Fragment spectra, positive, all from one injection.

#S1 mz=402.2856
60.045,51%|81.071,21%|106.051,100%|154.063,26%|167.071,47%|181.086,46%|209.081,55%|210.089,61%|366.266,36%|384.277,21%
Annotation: Likely formula C21H39NO6 ([M+H]+, ion C21H40NO6+). Confidence 0.98. Elutes at 936 s.
Annotated peaks: 384.277 C21H38NO5+ (H2O lost); 366.266 C21H36NO4+ (2 H2O lost); 210.089 C11H14O4+•; 209.081 C11H13O4+; 181.086 C10H13O3+; 167.071 C9H11O3+; 154.063 C8H10O3+•; 106.051 C3H8NO3+; 81.071 C6H9+; 60.045 C2H6NO+

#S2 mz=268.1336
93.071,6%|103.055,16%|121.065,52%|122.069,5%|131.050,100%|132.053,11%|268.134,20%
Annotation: Ion formula C17H18NO2+; adduct and structure open. Confidence 1.00. Elutes at 937 s.
Annotated peaks: 268.134 C17H18NO2+ precursor; 131.050 C9H7O+; 121.065 C8H9O+; 103.055 C8H7+; 93.071 C7H9+

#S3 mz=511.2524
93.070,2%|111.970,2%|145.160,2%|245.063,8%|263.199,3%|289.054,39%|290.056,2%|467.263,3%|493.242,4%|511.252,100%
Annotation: Likely formula C24H40O10 ([M+Na]+, ion C24H40NaO10+). Confidence 0.96. Elutes at 939 s.
Annotated peaks: 511.252 C24H40NaO10+ precursor; 493.242 C24H38NaO9+ (H2O lost); 467.263 C23H40NaO8+ (CO2 lost); 289.054 C9H14NaO9+; 263.199 C15H28NaO2+; 145.160 C9H21O+; 93.070 C7H9+

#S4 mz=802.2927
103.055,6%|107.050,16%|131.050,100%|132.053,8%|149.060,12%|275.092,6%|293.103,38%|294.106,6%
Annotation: Likely formula C39H44O17 ([M+NH4]+, ion C39H48NO17+). Class: Organooxygen compounds. Confidence 0.97. Elutes at 940 s.
Annotated peaks: 293.103 C15H17O6+; 149.060 C9H9O2+; 131.050 C9H7O+; 107.050 C7H7O+; 103.055 C8H7+

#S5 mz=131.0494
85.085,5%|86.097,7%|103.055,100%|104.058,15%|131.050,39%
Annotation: Ion formula C9H7O+; adduct and structure open. Possibly formed in the source. Confidence 0.96. Elutes at 940 s.
Annotated peaks: 131.050 C9H7O+ precursor; 103.055 C8H7+ (CO lost)

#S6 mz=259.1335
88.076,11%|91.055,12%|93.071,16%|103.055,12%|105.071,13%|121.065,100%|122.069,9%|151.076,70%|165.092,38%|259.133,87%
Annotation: Likely formula C16H18O3 ([M+H]+, ion C16H19O3+). Confidence 0.99. Elutes at 941 s.
Annotated peaks: 259.133 C16H19O3+ precursor; 165.092 C10H13O2+ (C6H6O lost); 151.076 C9H11O2+; 121.065 C8H9O+; 105.071 C8H9+; 103.055 C8H7+; 93.071 C7H9+; 91.055 C7H7+

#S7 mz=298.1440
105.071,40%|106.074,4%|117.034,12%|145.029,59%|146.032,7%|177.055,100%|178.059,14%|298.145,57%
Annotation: Ion formula C18H20NO3+; adduct and structure open. Confidence 1.00. Elutes at 941 s.
Annotated peaks: 298.145 C18H20NO3+ precursor; 177.055 C10H9O3+; 145.029 C9H5O2+; 117.034 C8H5O+; 105.071 C8H9+

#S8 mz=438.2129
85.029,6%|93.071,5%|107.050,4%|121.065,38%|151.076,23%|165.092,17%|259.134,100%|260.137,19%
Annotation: Likely formula C22H28O8 ([M+NH4]+, ion C22H32NO8+). Confidence 0.99. Elutes at 941 s.
Annotated peaks: 259.134 C16H19O3+; 165.092 C10H13O2+; 151.076 C9H11O2+; 121.065 C8H9O+; 107.050 C7H7O+; 93.071 C7H9+; 85.029 C4H5O2+
Ranked candidates for C22H28O8 [M+NH4]+: 0.06 COc1cc(CCc2cccc(OC3OC(CO)C(O)C(O)C3O)c2)cc(OC)c1 (in silico); 0.06 COc1ccc(CCc2cccc(OC3OC(CO)C(O)C(O)C3O)c2)cc1OC; 0.88 other

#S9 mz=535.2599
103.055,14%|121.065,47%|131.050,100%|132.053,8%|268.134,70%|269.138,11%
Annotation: Ion formula C34H35N2O4+; adduct and structure open. Confidence 0.99. Elutes at 942 s.
Annotated peaks: 268.134 C17H18NO2+; 131.050 C9H7O+; 121.065 C8H9O+; 103.055 C8H7+

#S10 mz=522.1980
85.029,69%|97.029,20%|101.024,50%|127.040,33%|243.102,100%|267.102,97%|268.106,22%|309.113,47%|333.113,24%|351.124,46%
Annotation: Likely formula C25H28O11 ([M+NH4]+, ion C25H32NO11+). Confidence 1.00. Elutes at 942 s.
Annotated peaks: 309.113 C19H17O4+; 267.102 C17H15O3+; 243.102 C15H15O3+; 127.040 C6H7O3+; 101.024 C4H5O3+; 97.029 C5H5O2+; 85.029 C4H5O2+

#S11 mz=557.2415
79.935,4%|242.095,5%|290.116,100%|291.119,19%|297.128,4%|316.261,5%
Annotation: Ion formula C34H34N2NaO4+; adduct and structure open. Another ion of the same compound would help confirm this. Confidence 0.97. Elutes at 943 s.
Annotated peaks: 297.128 C22H17O+; 290.116 C17H17NNaO2+; 242.095 C16H13NNa+

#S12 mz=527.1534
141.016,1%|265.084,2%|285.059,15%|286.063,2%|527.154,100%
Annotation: Likely formula C25H28O11 ([M+Na]+, ion C25H28NaO11+). Class: Stilbenes. Confidence 0.99. Elutes at 944 s.
Annotated peaks: 527.154 C25H28NaO11+ precursor; 285.059 C10H14NaO8+; 265.084 C15H14NaO3+; 141.016 C4H6NaO4+

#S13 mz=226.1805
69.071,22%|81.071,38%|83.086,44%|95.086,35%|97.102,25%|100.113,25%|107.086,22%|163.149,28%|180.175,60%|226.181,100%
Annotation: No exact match. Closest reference: FA 13:1;O2 ([M+H-H2O]+ 227.1642), shifted by -0.9840 (+HN -O). 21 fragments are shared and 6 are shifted. That gives C13H24NO2+. Reads as O replaced by NH (such as acid to amide). Treat the relationship as a lead only. Elutes at 944 s.
Annotated peaks: 226.181 C13H24NO2+ precursor; 180.175 C12H22N+ (CH2O2 lost); 163.149 C12H19+ (CH5NO2 lost); 107.086 C8H11+; 97.102 C7H13+; 95.086 C7H11+; 83.086 C6H11+; 81.071 C6H9+; 69.071 C5H9+

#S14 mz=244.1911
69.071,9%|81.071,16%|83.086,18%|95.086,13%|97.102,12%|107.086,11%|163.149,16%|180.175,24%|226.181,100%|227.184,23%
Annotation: Likely formula C13H25NO3 ([M+H]+, ion C13H26NO3+). Confidence 0.97. Elutes at 944 s.
Annotated peaks: 226.181 C13H24NO2+ (H2O lost); 180.175 C12H22N+ (CH2O2 + H2O lost); 163.149 C12H19+ (CH7NO3 lost); 107.086 C8H11+; 97.102 C7H13+; 95.086 C7H11+; 83.086 C6H11+; 81.071 C6H9+; 69.071 C5H9+
Ranked candidates for C13H25NO3 [M+H]+: 0.21 13-amino-13-oxotridecanoic acid, NC(=O)CCCCCCCCCCCC(=O)O (in silico); 0.79 other

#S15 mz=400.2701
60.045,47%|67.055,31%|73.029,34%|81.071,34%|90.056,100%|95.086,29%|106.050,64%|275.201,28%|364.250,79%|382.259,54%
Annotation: Likely formula C21H37NO6 ([M+H]+, ion C21H38NO6+). Confidence 0.88. Elutes at 946 s.
Annotated peaks: 364.250 C21H34NO4+ (2 H2O lost); 275.201 C18H27O2+; 106.050 C3H8NO3+; 95.086 C7H11+; 90.056 C3H8NO2+; 81.071 C6H9+; 73.029 C3H5O2+; 67.055 C5H7+; 60.045 C2H6NO+

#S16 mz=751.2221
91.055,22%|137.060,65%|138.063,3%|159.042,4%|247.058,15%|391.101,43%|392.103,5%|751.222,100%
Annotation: Likely formula C36H40O16 ([M+Na]+, ion C36H40NaO16+). Confidence 0.98. Elutes at 946 s.
Annotated peaks: 751.222 C36H40NaO16+ precursor; 247.058 C11H12NaO5+; 159.042 C8H8NaO2+; 137.060 C8H9O2+; 91.055 C7H7+

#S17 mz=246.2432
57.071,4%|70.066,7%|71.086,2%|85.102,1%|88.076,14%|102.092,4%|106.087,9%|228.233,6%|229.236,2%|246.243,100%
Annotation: Ion formula C14H32NO2+; adduct and structure open. Confidence 1.00. Elutes at 947 s.
Annotated peaks: 246.243 C14H32NO2+ precursor; 228.233 C14H30NO+ (H2O lost); 85.102 C6H13+; 71.086 C5H11+; 57.071 C4H9+

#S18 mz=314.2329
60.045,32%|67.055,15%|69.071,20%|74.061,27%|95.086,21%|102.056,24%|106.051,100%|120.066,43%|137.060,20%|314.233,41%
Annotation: Ion formula C17H32NO4+; adduct and structure open. Confidence 1.00. Elutes at 948 s.
Annotated peaks: 314.233 C17H32NO4+ precursor; 137.060 C8H9O2+; 120.066 C4H10NO3+; 106.051 C3H8NO3+; 102.056 C4H8NO2+; 95.086 C7H11+; 74.061 C3H8NO+; 69.071 C5H9+; 67.055 C5H7+; 60.045 C2H6NO+

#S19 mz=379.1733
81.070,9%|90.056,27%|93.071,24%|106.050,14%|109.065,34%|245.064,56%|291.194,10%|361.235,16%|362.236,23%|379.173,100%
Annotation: Likely formula C18H28O7 ([M+Na]+, ion C18H28NaO7+). Confidence 0.94. Elutes at 948 s.
Annotated peaks: 379.173 C18H28NaO7+ precursor; 291.194 C16H28NaO3+ (C2O4 lost); 245.064 C8H14NaO7+; 109.065 C7H9O+; 93.071 C7H9+; 81.070 C6H9+

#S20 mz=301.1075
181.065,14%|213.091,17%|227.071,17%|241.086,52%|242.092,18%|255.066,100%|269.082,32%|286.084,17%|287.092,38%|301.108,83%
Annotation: Ion formula C17H17O5+; adduct and structure open. Confidence 1.00. Elutes at 950 s.
Annotated peaks: 301.108 C17H17O5+ precursor; 286.084 C16H14O5+•; 269.082 C16H13O4+ (CH4O lost); 255.066 C15H11O4+ (C2H6O lost); 241.086 C15H13O3+ (C2H4O2 lost); 227.071 C14H11O3+ (C3H6O2 lost); 213.091 C14H13O2+ (C3H4O3 lost); 181.065 C13H9O+

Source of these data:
Organism: Cyrtopodium glutiniferum
Mass spectrometer: Q Exactive Plus
Preparation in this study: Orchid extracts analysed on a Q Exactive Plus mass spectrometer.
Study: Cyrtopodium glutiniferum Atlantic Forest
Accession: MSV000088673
